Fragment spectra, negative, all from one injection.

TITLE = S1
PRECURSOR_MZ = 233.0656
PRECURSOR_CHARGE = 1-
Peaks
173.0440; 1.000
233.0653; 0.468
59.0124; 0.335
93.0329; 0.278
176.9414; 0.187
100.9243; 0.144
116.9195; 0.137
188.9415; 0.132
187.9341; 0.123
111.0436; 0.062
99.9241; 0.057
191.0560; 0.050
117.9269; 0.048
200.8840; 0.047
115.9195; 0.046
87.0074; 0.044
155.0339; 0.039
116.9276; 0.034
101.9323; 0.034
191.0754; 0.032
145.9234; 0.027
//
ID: The ion is C9H13O7-. Class: Organooxygen compounds. Estimated probability 1.00. RT 9.0 min. Energy setting: 30.
Fragment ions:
233.0653 C9H13O7- precursor
173.0440 C7H9O5-
111.0436 C6H7O2-
93.0329 C6H5O-
87.0074 C3H3O3-
59.0124 C2H3O2-

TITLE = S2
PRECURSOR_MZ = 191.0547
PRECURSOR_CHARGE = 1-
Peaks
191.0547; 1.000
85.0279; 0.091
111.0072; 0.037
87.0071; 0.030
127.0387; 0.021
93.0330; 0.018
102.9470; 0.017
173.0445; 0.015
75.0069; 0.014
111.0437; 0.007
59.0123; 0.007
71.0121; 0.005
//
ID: C7H12O6, [M-H]-: Quinic acid or an isomer (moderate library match). O=C(O)C1(O)CC(O)C(O)C(O)C1. Class: Organooxygen compounds. RT 9.0 min. Energy setting: 30.
Fragment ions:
191.0547 C7H11O6- precursor
173.0445 C7H9O5-
127.0387 C6H7O3-
111.0437 C6H7O2-
93.0330 C6H5O-
87.0071 C3H3O3-
85.0279 C4H5O2-
71.0121 C3H3O2-
59.0123 C2H3O2-

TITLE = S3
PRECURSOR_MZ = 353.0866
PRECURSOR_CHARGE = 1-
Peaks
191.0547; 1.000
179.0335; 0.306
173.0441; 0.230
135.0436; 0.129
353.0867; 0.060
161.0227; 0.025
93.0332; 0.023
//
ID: [M-H]- of Chlorogenic Acid (C16H18O9); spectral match. C1(OC(=O)C=Cc2ccc(O)c(O)c2)CC(O)(C(=O)O)CC(O)C1O Could also be Cryptochlorogenic acid (O=C(C=Cc1ccc(O)c(O)c1)OC1C(O)CC(O)(C(=O)O)CC1O). Class: Organic oxygen compounds > Organooxygen compounds. RT 9.1 min. Energy setting: 30.
Fragment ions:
353.0867 C16H17O9- precursor
191.0547 C7H11O6-
179.0335 C9H7O4-
173.0441 C7H9O5-
161.0227 C9H5O3-
135.0436 C8H7O2-

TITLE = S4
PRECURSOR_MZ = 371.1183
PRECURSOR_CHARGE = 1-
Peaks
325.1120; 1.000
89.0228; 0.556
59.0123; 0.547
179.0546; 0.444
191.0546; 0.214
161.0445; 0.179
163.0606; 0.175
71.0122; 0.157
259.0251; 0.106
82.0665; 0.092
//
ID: The ion is C13H23O12-. Class: Organooxygen compounds. Estimated probability 1.00. RT 9.1 min. Energy setting: 30.
Fragment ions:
325.1120 C12H21O10-
191.0546 C7H11O6-
179.0546 C6H11O6-
161.0445 C6H9O5-
89.0228 C3H5O3-
71.0122 C3H3O2-
59.0123 C2H3O2-

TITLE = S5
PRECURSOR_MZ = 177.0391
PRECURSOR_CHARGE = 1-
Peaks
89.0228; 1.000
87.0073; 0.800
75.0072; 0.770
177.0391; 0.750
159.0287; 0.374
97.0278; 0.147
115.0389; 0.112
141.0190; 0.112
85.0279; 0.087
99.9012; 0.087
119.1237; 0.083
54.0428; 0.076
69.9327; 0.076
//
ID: The ion is C6H9O6-. Estimated probability 0.92. RT 9.1 min. Energy setting: 30.
Fragment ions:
177.0391 C6H9O6- precursor
159.0287 C6H7O5-
115.0389 C5H7O3-
97.0278 C5H5O2-
89.0228 C3H5O3-
87.0073 C3H3O3-
85.0279 C4H5O2-
75.0072 C2H3O3-

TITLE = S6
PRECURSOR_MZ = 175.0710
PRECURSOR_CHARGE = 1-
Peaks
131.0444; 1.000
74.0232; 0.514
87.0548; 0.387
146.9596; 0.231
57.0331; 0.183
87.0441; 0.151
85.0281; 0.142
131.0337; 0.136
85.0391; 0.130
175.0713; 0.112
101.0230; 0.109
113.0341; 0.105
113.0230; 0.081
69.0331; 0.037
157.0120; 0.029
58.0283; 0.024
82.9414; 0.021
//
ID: Ion C6H11N2O4-, likely [M-H]- of C6H12N2O4; structure open. Class: Carboxylic acids and derivatives. Estimated probability 0.98. RT 9.1 min. Energy setting: 30.
Chance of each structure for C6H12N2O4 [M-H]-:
H-Thr-Gly-OH, CC(O)C(N)C(=O)NCC(=O)O 49%
Glycyl-dl-threonine, CC(O)C(NC(=O)CN)C(=O)O 23%
not listed 28%
Fragment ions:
175.0713 C6H11N2O4- precursor
131.0444 C4H7N2O3-
131.0337 C5H7O4-
113.0341 C4H5N2O2-
113.0230 C5H5O3-
101.0230 C4H5O3-
87.0548 C3H7N2O-
87.0441 C4H7O2-
85.0391 C3H5N2O-
85.0281 C4H5O2-
74.0232 C2H4NO2-
57.0331 C3H5O-

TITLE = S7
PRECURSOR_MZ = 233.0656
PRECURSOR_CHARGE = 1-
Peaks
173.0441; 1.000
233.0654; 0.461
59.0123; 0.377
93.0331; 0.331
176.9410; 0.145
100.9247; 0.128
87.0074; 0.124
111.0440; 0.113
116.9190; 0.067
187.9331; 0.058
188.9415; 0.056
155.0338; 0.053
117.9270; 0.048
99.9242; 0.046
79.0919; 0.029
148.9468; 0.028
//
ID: The ion is C9H13O7-. Class: Organooxygen compounds. Estimated probability 1.00. RT 9.1 min. Energy setting: 30.
Fragment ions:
233.0654 C9H13O7- precursor
173.0441 C7H9O5-
155.0338 C7H7O4-
111.0440 C6H7O2-
93.0331 C6H5O-
87.0074 C3H3O3-
59.0123 C2H3O2-

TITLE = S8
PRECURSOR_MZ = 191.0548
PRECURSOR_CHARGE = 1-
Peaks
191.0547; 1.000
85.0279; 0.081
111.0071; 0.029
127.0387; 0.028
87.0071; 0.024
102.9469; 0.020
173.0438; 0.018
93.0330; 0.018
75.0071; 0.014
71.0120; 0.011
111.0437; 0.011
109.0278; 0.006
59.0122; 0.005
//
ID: Neutral formula C7H12O6 ([M-H]-); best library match Quinic acid, SMILES O=C(O)C1(O)CC(O)C(O)C(O)C1. (Organooxygen compounds) Co-elutes with S3, which gives this ion as a fragment: possibly formed in the source. RT 9.1 min. Energy setting: 30.
Fragment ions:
191.0547 C7H11O6- precursor
173.0438 C7H9O5-
127.0387 C6H7O3-
111.0437 C6H7O2-
109.0278 C6H5O2-
93.0330 C6H5O-
87.0071 C3H3O3-
85.0279 C4H5O2-

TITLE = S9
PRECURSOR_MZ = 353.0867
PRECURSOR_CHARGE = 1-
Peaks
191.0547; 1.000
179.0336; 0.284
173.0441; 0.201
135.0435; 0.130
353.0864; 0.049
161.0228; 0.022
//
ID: Level 2: Chlorogenic Acid | C16H18O9 | [M-H]- | O=C(C=Cc1ccc(O)c(O)c1)OC1CC(O)(C(=O)O)CC(O)C1O Ambiguous: Cryptochlorogenic acid (O=C(C=Cc1ccc(O)c(O)c1)OC1C(O)CC(O)(C(=O)O)CC1O) fits too. (Organooxygen compounds). RT 9.1 min. Energy setting: 30.
Fragment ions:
353.0864 C16H17O9- precursor
191.0547 C7H11O6-
179.0336 C9H7O4-
173.0441 C7H9O5-
161.0228 C9H5O3-
135.0435 C8H7O2-

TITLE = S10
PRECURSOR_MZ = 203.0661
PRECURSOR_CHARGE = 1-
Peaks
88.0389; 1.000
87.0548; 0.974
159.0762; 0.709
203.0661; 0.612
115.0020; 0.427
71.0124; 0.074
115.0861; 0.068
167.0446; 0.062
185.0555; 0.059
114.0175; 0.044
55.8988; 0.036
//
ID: The ion is C7H11N2O5-. Class: Carboxylic acids and derivatives. Estimated probability 1.00. RT 9.1 min. Energy setting: 30.
Fragment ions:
203.0661 C7H11N2O5- precursor
185.0555 C7H9N2O4-
167.0446 C7H7N2O3-
159.0762 C6H11N2O3-
115.0861 C5H11N2O-
115.0020 C4H3O4-
88.0389 C3H6NO2-
87.0548 C3H7N2O-
71.0124 C3H3O2-

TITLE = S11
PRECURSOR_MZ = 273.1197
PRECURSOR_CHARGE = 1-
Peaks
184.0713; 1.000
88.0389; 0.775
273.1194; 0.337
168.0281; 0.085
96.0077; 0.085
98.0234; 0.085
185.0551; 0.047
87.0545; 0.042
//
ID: The ion is C10H17N4O5-. Estimated probability 1.00. RT 9.1 min. Energy setting: 30.
Fragment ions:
273.1194 C10H17N4O5- precursor
185.0551 C7H9N2O4-
184.0713 C7H10N3O3-
168.0281 C7H6NO4-
98.0234 C4H4NO2-
96.0077 C4H2NO2-
88.0389 C3H6NO2-
87.0545 C3H7N2O-

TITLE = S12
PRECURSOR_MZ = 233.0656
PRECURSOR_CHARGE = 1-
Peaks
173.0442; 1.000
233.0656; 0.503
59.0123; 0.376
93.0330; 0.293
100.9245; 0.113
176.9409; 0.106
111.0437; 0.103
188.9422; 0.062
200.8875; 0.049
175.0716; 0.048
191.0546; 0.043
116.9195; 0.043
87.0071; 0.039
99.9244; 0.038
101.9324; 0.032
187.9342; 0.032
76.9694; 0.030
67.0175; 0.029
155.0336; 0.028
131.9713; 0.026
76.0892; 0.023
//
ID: The ion is C9H13O7-. Class: Organooxygen compounds. Estimated probability 1.00. RT 9.1 min. Energy setting: 30.
Fragment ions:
233.0656 C9H13O7- precursor
191.0546 C7H11O6-
173.0442 C7H9O5-
111.0437 C6H7O2-
93.0330 C6H5O-
59.0123 C2H3O2-

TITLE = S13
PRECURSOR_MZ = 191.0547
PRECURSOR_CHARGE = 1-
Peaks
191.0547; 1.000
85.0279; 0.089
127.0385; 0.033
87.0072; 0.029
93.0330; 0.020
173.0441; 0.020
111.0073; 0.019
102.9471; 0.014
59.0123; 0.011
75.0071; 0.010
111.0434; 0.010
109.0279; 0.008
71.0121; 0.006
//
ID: Level 2: Quinic acid | C7H12O6 | [M-H]- | O=C(O)C1(O)CC(O)C(O)C(O)C1 No standard was run, so an isomer is possible. Belongs to Organic oxygen compounds > Organooxygen compounds. Co-elutes with S9, which gives this ion as a fragment: possibly formed in the source. RT 9.2 min. Energy setting: 30.
Fragment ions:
191.0547 C7H11O6- precursor
173.0441 C7H9O5-
127.0385 C6H7O3-
111.0434 C6H7O2-
109.0279 C6H5O2-
93.0330 C6H5O-
87.0072 C3H3O3-
85.0279 C4H5O2-
71.0121 C3H3O2-
59.0123 C2H3O2- acetate or sugar cross-ring ion

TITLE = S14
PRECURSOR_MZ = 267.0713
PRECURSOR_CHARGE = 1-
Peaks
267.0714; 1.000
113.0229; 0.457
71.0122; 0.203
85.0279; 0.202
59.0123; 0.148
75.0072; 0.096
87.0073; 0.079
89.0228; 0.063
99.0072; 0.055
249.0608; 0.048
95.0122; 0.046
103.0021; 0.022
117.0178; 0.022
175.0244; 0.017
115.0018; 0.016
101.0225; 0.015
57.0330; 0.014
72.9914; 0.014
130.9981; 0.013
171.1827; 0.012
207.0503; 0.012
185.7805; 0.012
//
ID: The ion is C9H15O9-. Estimated probability 1.00. RT 9.2 min. Energy setting: 30.
Fragment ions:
267.0714 C9H15O9- precursor
117.0178 C4H5O4-
113.0229 C5H5O3-
103.0021 C3H3O4-
99.0072 C4H3O3-
95.0122 C5H3O2-
89.0228 C3H5O3-
87.0073 C3H3O3-
85.0279 C4H5O2-
75.0072 C2H3O3-
71.0122 C3H3O2-
59.0123 C2H3O2-

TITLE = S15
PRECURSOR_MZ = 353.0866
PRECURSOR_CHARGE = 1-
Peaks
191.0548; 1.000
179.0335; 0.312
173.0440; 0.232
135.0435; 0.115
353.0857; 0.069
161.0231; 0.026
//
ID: Neutral formula C16H18O9 ([M-H]-); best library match Chlorogenic Acid, SMILES O=C(C=Cc1ccc(O)c(O)c1)OC1CC(O)(C(=O)O)CC(O)C1O. Could also be Cryptochlorogenic acid (O=C(C=Cc1ccc(O)c(O)c1)OC1C(O)CC(O)(C(=O)O)CC1O). Belongs to Organic oxygen compounds / Organooxygen compounds. RT 9.2 min. Energy setting: 30.
Fragment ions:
353.0857 C16H17O9- precursor
191.0548 C7H11O6-
179.0335 C9H7O4-
173.0440 C7H9O5-
161.0231 C9H5O3-
135.0435 C8H7O2-

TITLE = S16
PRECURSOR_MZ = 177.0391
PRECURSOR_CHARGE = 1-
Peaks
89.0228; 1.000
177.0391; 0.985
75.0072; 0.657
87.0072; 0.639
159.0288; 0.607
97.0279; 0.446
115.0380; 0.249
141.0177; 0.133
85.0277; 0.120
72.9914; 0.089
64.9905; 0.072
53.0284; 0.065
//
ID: The ion is C6H9O6-. Estimated probability 0.92. RT 9.2 min. Energy setting: 30.
Fragment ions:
177.0391 C6H9O6- precursor
159.0288 C6H7O5-
141.0177 C6H5O4-
115.0380 C5H7O3-
97.0279 C5H5O2-
89.0228 C3H5O3-
87.0072 C3H3O3-
85.0277 C4H5O2-
75.0072 C2H3O3-
72.9914 C2HO3-

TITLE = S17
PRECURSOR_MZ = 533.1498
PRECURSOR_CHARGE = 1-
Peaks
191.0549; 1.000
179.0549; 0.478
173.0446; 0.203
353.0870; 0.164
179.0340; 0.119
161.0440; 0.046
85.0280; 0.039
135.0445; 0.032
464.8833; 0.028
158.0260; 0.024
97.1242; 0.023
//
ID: The ion is C22H29O15-. Estimated probability 0.94. RT 9.2 min. Energy setting: 30.
Fragment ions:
191.0549 C7H11O6-
179.0549 C6H11O6-
179.0340 C9H7O4-
173.0446 C7H9O5-
161.0440 C6H9O5-

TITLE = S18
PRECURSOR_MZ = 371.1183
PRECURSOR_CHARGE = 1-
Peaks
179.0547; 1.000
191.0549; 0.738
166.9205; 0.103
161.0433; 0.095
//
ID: The ion is C13H23O12-. Estimated probability 0.92. RT 9.2 min. Energy setting: 30.
Fragment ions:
191.0549 C7H11O6-
179.0547 C6H11O6-
161.0433 C6H9O5-

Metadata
Source: Homo sapiens
Mass spectrometer: Thermo Q Exactive Plus Orbitrap
Preparation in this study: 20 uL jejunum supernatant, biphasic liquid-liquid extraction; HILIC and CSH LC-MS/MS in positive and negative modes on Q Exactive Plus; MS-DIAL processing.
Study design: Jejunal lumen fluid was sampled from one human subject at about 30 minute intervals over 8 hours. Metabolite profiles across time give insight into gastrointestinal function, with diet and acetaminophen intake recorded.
This injection: method: HILIC, negative mode; material: jejunum lumen supernatant; time: time point 14; factor: Time point 14
Title: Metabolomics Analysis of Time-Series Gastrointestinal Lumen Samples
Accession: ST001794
